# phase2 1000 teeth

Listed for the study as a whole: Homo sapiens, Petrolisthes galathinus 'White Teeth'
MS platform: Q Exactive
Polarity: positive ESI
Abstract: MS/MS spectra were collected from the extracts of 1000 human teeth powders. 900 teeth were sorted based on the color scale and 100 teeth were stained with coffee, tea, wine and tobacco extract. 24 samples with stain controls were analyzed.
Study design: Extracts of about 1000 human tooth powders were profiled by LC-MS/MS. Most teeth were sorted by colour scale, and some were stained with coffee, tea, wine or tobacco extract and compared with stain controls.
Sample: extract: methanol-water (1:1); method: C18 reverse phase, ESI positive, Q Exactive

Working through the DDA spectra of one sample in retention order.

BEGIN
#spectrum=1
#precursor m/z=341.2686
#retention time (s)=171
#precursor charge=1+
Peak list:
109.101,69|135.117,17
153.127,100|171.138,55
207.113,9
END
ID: Composition C20H37O4+; not identified further. Estimated probability 1.00.
Annotated peaks: 171.138 C10H19O2+ | 153.127 C10H17O+ | 135.117 C10H15+ | 109.101 C8H13+

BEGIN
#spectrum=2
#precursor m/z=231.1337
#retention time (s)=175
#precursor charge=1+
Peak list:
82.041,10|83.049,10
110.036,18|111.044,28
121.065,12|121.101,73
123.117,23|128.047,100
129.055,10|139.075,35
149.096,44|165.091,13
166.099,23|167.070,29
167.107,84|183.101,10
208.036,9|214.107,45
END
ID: C10H19N2O4+; most likely C10H15NO4 as [M+NH4]+. No structure assigned. Estimated probability 0.94.
Annotated peaks: 214.107 C10H16NO4+ | 167.070 C9H11O3+ | 139.075 C8H11O2+ | 129.055 C6H9O3+ | 123.117 C9H15+ | 121.101 C9H13+ | 121.065 C8H9O+ | 111.044 C6H7O2+ | 110.036 C6H6O2+• | 83.049 C5H7O+

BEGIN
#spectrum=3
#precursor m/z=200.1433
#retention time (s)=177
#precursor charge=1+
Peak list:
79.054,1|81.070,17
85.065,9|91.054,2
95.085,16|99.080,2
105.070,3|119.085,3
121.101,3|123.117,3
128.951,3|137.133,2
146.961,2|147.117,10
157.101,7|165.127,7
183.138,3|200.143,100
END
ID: Composition C14H18N+; not identified further. Estimated probability 0.97.
Annotated peaks: 200.143 C14H18N+ (precursor) | 157.101 C12H13+ | 147.117 C11H15+ | 123.117 C9H15+ | 121.101 C9H13+ | 119.085 C9H11+ | 105.070 C8H9+ | 95.085 C7H11+ | 91.054 C7H7+ | 81.070 C6H9+ | 79.054 C6H7+

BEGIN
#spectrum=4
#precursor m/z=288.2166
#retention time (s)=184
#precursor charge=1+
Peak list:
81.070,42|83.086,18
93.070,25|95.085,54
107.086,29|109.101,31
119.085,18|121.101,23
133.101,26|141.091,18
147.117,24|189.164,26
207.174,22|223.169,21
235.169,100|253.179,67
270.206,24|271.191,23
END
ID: Composition C15H30NO4+; not identified further. Estimated probability 1.00.
Annotated peaks: 271.191 C15H27O4+ | 270.206 C15H28NO3+ | 253.179 C15H25O3+ | 235.169 C15H23O2+ | 223.169 C14H23O2+ | 207.174 C14H23O+ | 189.164 C14H21+ | 147.117 C11H15+ | 141.091 C8H13O2+ | 133.101 C10H13+ | 121.101 C9H13+ | 119.085 C9H11+ | 109.101 C8H13+ | 107.086 C8H11+ | 95.085 C7H11+ | 93.070 C7H9+ | 83.086 C6H11+ | 81.070 C6H9+

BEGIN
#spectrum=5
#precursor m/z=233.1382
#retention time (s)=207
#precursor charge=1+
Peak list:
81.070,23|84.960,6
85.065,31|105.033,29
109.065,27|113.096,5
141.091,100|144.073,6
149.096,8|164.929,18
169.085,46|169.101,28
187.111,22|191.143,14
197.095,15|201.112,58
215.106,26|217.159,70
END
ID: C11H21O5+; most likely C11H20O5 as [M+H]+. No structure assigned. Estimated probability 0.95.
Annotated peaks: 201.112 C10H17O4+ | 169.085 C9H13O3+ | 149.096 C10H13O+ | 141.091 C8H13O2+ | 113.096 C7H13O+ | 109.065 C7H9O+ | 105.033 C7H5O+ | 85.065 C5H9O+ | 81.070 C6H9+

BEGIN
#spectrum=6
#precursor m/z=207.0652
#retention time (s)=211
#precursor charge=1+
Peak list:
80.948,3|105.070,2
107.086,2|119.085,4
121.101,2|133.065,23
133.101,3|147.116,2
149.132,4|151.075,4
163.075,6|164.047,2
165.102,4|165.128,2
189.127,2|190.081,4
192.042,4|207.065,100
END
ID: Composition C11H11O4+; not identified further. Estimated probability 1.00.
Ranked candidates for C11H10O4 [M+H]+: Citropten, COc1cc(OC)c2ccc(=O)oc2c1 (10%) | 6,7-dihydroxy-3,4-dimethyl-2H-chromen-2-one, Cc1c(C)c2cc(O)c(O)cc2oc1=O (6%) | something else (84%)
Annotated peaks: 207.065 C11H11O4+ (precursor) | 192.042 C10H8O4+• | 163.075 C10H11O2+ | 151.075 C9H11O2+ | 133.065 C9H9O+ | 119.085 C9H11+ | 107.086 C8H11+ | 105.070 C8H9+

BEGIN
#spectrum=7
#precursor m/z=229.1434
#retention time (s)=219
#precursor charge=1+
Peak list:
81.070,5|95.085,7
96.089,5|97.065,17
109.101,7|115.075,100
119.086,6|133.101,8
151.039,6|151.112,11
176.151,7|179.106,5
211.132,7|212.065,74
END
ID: Composition C12H21O4+; not identified further. Estimated probability 0.97.
Annotated peaks: 211.132 C12H19O3+ | 179.106 C11H15O2+ | 151.112 C10H15O+ | 133.101 C10H13+ | 119.086 C9H11+ | 115.075 C6H11O2+ | 109.101 C8H13+ | 97.065 C6H9O+ | 95.085 C7H11+ | 81.070 C6H9+

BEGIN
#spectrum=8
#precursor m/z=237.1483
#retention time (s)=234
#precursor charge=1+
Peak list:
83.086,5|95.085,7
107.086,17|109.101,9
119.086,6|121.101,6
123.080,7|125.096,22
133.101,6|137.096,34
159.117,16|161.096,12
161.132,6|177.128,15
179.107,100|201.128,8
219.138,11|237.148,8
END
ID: C14H21O3+; most likely C14H20O3 as [M+H]+. No structure assigned. Estimated probability 0.77.
Ranked candidates for C14H20O3 [M+H]+: CC(=O)C=C(C)C12OOC(C=C1C)CC2(C)C (34%) | CC(=O)C=C(C)C12OC1(C)C1OC1CC2(C)C (6%) | CC(=O)CCCC(C)=CC1CC(C)=CC(=O)O1 (4%) | something else (56%)
Annotated peaks: 237.148 C14H21O3+ (precursor) | 219.138 C14H19O2+ | 201.128 C14H17O+ | 179.107 C11H15O2+ | 177.128 C12H17O+ | 161.132 C12H17+ | 161.096 C11H13O+ | 159.117 C12H15+ | 137.096 C9H13O+ | 133.101 C10H13+ | 125.096 C8H13O+ | 123.080 C8H11O+ | 121.101 C9H13+ | 119.086 C9H11+ | 109.101 C8H13+ | 107.086 C8H11+ | 95.085 C7H11+ | 83.086 C6H11+

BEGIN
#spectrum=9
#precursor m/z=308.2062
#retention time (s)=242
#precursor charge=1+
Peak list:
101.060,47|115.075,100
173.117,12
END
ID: C14H30NO6+; most likely C14H26O6 as [M+NH4]+. No structure assigned. Estimated probability 0.95.
Annotated peaks: 173.117 C9H17O3+ | 115.075 C6H11O2+ | 101.060 C5H9O2+

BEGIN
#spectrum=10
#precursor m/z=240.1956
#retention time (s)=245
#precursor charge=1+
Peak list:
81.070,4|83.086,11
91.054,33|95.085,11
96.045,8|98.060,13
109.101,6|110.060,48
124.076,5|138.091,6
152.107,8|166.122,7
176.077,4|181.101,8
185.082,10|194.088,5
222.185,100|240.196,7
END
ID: C14H26NO2+; most likely C14H25NO2 as [M+H]+. No structure assigned. Estimated probability 0.93.
Annotated peaks: 240.196 C14H26NO2+ (precursor) | 222.185 C14H24NO+ | 166.122 C10H16NO+ | 152.107 C9H14NO+ | 138.091 C8H12NO+ | 124.076 C7H10NO+ | 110.060 C6H8NO+ | 109.101 C8H13+ | 98.060 C5H8NO+ | 96.045 C5H6NO+ | 95.085 C7H11+ | 91.054 C7H7+ | 83.086 C6H11+ | 81.070 C6H9+

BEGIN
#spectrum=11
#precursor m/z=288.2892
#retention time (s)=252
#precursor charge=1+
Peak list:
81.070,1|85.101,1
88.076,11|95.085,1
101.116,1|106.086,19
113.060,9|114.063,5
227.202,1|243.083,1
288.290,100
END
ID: Composition C17H38NO2+; not identified further. Estimated probability 0.98.
Annotated peaks: 288.290 C17H38NO2+ (precursor) | 95.085 C7H11+ | 85.101 C6H13+ | 81.070 C6H9+

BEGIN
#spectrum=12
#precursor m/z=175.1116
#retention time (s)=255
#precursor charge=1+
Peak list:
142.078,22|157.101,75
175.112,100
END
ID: C12H15O+; most likely C12H14O as [M+H]+. No structure assigned. Estimated probability 0.86.
Annotated peaks: 175.112 C12H15O+ (precursor) | 157.101 C12H13+ | 142.078 C11H10+•

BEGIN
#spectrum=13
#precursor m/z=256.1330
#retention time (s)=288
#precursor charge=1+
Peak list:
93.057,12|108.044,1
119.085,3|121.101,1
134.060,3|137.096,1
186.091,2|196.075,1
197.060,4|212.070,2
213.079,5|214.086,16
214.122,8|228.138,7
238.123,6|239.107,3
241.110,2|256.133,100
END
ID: C16H18NO2+; most likely C16H17NO2 as [M+H]+. No structure assigned. Estimated probability 0.87.
Annotated peaks: 256.133 C16H18NO2+ (precursor) | 241.110 C15H15NO2+• | 239.107 C16H15O2+ | 238.123 C16H16NO+ | 228.138 C15H18NO+ | 214.122 C14H16NO+ | 214.086 C13H12NO2+ | 213.079 C13H11NO2+• | 212.070 C13H10NO2+ | 197.060 C13H9O2+ | 196.075 C13H10NO+ | 186.091 C12H12NO+ | 137.096 C9H13O+ | 134.060 C8H8NO+ | 121.101 C9H13+ | 119.085 C9H11+ | 108.044 C6H6NO+ | 93.057 C6H7N+•

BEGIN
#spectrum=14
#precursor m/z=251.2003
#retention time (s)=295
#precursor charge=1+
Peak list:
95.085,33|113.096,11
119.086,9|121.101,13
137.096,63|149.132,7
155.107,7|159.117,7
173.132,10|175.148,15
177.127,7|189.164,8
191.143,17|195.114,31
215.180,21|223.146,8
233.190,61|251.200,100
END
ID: Composition C16H27O2+; not identified further. Estimated probability 1.00.
Annotated peaks: 251.200 C16H27O2+ (precursor) | 233.190 C16H25O+ | 215.180 C16H23+ | 191.143 C13H19O+ | 189.164 C14H21+ | 177.127 C12H17O+ | 175.148 C13H19+ | 173.132 C13H17+ | 155.107 C9H15O2+ | 149.132 C11H17+ | 137.096 C9H13O+ | 121.101 C9H13+ | 119.086 C9H11+ | 113.096 C7H13O+ | 95.085 C7H11+

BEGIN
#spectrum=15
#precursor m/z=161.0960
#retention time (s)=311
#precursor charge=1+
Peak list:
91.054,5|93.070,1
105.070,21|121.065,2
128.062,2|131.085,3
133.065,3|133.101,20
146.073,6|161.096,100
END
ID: Composition C11H13O+; not identified further. Estimated probability 1.00.
Annotated peaks: 161.096 C11H13O+ (precursor) | 146.073 C10H10O+• | 133.101 C10H13+ | 133.065 C9H9O+ | 131.085 C10H11+ | 121.065 C8H9O+ | 105.070 C8H9+ | 93.070 C7H9+ | 91.054 C7H7+

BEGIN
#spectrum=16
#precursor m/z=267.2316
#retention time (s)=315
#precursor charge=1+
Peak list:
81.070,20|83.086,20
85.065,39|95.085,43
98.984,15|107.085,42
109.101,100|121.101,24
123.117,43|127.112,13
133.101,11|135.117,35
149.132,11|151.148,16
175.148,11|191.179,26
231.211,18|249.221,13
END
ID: C17H31O2+; most likely C17H30O2 as [M+H]+. No structure assigned. Estimated probability 0.79.
Annotated peaks: 249.221 C17H29O+ | 231.211 C17H27+ | 191.179 C14H23+ | 151.148 C11H19+ | 149.132 C11H17+ | 135.117 C10H15+ | 133.101 C10H13+ | 127.112 C8H15O+ | 123.117 C9H15+ | 121.101 C9H13+ | 109.101 C8H13+ | 107.085 C8H11+ | 95.085 C7H11+ | 85.065 C5H9O+ | 83.086 C6H11+ | 81.070 C6H9+

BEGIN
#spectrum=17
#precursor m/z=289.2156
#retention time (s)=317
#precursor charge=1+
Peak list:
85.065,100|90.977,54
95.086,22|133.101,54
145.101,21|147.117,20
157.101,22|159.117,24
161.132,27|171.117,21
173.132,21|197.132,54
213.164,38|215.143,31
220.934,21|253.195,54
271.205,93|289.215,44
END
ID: Composition C19H29O2+; not identified further. Estimated probability 1.00.
Annotated peaks: 289.215 C19H29O2+ (precursor) | 271.205 C19H27O+ | 253.195 C19H25+ | 215.143 C15H19O+ | 213.164 C16H21+ | 173.132 C13H17+ | 171.117 C13H15+ | 161.132 C12H17+ | 159.117 C12H15+ | 157.101 C12H13+ | 147.117 C11H15+ | 145.101 C11H13+ | 133.101 C10H13+ | 95.086 C7H11+ | 85.065 C5H9O+

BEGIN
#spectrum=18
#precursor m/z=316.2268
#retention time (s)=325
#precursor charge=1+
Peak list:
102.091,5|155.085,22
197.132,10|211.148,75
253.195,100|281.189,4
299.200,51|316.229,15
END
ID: Composition C20H30NO2+; not identified further. Estimated probability 1.00.
Annotated peaks: 316.229 C20H30NO2+ (precursor) | 299.200 C20H27O2+ | 281.189 C20H25O+ | 253.195 C19H25+ | 211.148 C16H19+ | 197.132 C15H17+ | 155.085 C12H11+

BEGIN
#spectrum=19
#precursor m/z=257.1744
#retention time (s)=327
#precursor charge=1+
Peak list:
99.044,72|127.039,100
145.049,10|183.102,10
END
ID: C14H25O4+; most likely C14H24O4 as [M+H]+. No structure assigned. Estimated probability 0.98.
Annotated peaks: 183.102 C10H15O3+ | 145.049 C6H9O4+ | 127.039 C6H7O3+ | 99.044 C5H7O2+

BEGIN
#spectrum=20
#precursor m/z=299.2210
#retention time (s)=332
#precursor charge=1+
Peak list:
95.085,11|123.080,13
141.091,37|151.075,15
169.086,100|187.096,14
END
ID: C17H31O4+; most likely C17H30O4 as [M+H]+. No structure assigned. Estimated probability 0.91.
Annotated peaks: 187.096 C9H15O4+ | 169.086 C9H13O3+ | 151.075 C9H11O2+ | 141.091 C8H13O2+ | 123.080 C8H11O+ | 95.085 C7H11+

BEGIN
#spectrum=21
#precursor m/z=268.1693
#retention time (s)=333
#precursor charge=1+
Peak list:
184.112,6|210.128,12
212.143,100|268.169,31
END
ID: Composition C18H22NO+; not identified further. Estimated probability 1.00.
Annotated peaks: 268.169 C18H22NO+ (precursor) | 212.143 C15H18N+ | 210.128 C15H16N+ | 184.112 C13H14N+

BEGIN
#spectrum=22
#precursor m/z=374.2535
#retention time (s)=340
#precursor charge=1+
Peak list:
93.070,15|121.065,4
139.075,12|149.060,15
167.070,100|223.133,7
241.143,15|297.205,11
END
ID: Composition C19H36NO6+; not identified further. Estimated probability 0.97.
Annotated peaks: 297.205 C17H29O4+ | 241.143 C13H21O4+ | 167.070 C9H11O3+ | 149.060 C9H9O2+ | 139.075 C8H11O2+ | 121.065 C8H9O+ | 93.070 C7H9+

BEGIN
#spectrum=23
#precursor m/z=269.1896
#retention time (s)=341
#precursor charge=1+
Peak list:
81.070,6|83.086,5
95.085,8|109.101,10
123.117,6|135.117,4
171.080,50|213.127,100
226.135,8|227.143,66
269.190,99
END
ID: Composition C19H25O+; not identified further. Estimated probability 0.99.
Ranked candidates for C19H24O [M+H]+: CC1CCCC2(C)C1=CC(=O)c1cc(C(C)C)ccc12 (11%) | something else (89%)
Annotated peaks: 269.190 C19H25O+ (precursor) | 227.143 C16H19O+ | 213.127 C15H17O+ | 171.080 C12H11O+ | 135.117 C10H15+ | 123.117 C9H15+ | 109.101 C8H13+ | 95.085 C7H11+ | 83.086 C6H11+ | 81.070 C6H9+

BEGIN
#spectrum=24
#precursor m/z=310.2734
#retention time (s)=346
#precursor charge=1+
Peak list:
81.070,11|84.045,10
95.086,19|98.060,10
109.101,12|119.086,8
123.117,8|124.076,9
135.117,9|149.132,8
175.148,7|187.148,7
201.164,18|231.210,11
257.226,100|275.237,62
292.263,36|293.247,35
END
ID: Composition C19H36NO2+; not identified further. Estimated probability 1.00.
Annotated peaks: 293.247 C19H33O2+ | 292.263 C19H34NO+ | 275.237 C19H31O+ | 257.226 C19H29+ | 231.210 C17H27+ | 149.132 C11H17+ | 135.117 C10H15+ | 123.117 C9H15+ | 119.086 C9H11+ | 109.101 C8H13+ | 95.086 C7H11+ | 81.070 C6H9+

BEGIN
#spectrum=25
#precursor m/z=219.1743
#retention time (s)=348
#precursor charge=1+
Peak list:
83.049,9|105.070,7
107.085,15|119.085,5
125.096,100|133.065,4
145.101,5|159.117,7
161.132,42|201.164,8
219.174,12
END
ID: C15H23O+; most likely C15H22O as [M+H]+. No structure assigned. Estimated probability 0.94.
Ranked candidates for C15H22O [M+H]+: Curlone, C=C1C=CC(C(C)CC(=O)C=C(C)C)CC1 (14%) | something else (86%)
Annotated peaks: 219.174 C15H23O+ (precursor) | 201.164 C15H21+ | 161.132 C12H17+ | 159.117 C12H15+ | 145.101 C11H13+ | 133.065 C9H9O+ | 125.096 C8H13O+ | 119.085 C9H11+ | 107.085 C8H11+ | 105.070 C8H9+ | 83.049 C5H7O+

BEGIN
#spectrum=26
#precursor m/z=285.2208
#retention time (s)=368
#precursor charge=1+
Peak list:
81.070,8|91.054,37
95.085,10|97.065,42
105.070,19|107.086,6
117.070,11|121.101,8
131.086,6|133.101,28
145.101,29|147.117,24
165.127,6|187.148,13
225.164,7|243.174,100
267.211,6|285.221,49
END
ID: Composition C20H29O+; not identified further. Class: Prenol lipids. Estimated probability 0.99.
Annotated peaks: 285.221 C20H29O+ (precursor) | 267.211 C20H27+ | 243.174 C17H23O+ | 225.164 C17H21+ | 187.148 C14H19+ | 165.127 C11H17O+ | 147.117 C11H15+ | 145.101 C11H13+ | 133.101 C10H13+ | 131.086 C10H11+ | 121.101 C9H13+ | 117.070 C9H9+ | 107.086 C8H11+ | 105.070 C8H9+ | 97.065 C6H9O+ | 95.085 C7H11+ | 91.054 C7H7+ | 81.070 C6H9+

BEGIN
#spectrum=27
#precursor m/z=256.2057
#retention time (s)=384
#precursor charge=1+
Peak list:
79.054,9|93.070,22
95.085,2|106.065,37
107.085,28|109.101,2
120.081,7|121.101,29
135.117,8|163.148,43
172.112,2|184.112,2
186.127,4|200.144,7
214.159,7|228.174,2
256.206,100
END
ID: Composition C18H26N+; not identified further. Estimated probability 1.00.
Annotated peaks: 256.206 C18H26N+ (precursor) | 228.174 C16H22N+ | 214.159 C15H20N+ | 200.144 C14H18N+ | 186.127 C13H16N+ | 184.112 C13H14N+ | 172.112 C12H14N+ | 163.148 C12H19+ | 135.117 C10H15+ | 121.101 C9H13+ | 120.081 C8H10N+ | 109.101 C8H13+ | 107.085 C8H11+ | 106.065 C7H8N+ | 95.085 C7H11+ | 93.070 C7H9+ | 79.054 C6H7+

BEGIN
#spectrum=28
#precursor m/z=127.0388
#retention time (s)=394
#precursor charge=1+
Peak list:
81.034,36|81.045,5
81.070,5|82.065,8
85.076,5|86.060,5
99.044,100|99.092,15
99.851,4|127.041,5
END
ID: Composition C6H7O3+; not identified further. Estimated probability 1.00.
Annotated peaks: 99.044 C5H7O2+ | 81.034 C5H5O+
